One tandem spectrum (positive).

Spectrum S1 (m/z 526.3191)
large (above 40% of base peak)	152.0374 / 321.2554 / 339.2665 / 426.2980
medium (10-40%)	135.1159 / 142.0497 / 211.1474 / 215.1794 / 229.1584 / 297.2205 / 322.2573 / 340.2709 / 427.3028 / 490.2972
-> Ion formula probably C28H48NO6S+. Class: Steroids and steroid derivatives. Elutes at 291 s.
Peaks: m/z 490.2972 C28H44NO4S+ loss of 2 H2O; m/z 229.1584 C16H21O+; m/z 215.1794 C16H23+; m/z 211.1474 C16H19+; m/z 152.0374 C4H10NO3S+; m/z 142.0497 C6H8NO3+; m/z 135.1159 C10H15+

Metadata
Source given for the study: animalia
Acquired on: maXis
Preparation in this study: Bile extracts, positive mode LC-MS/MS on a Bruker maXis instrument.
Material: bile
Method: positive mode LC-MS/MS, maXis
Data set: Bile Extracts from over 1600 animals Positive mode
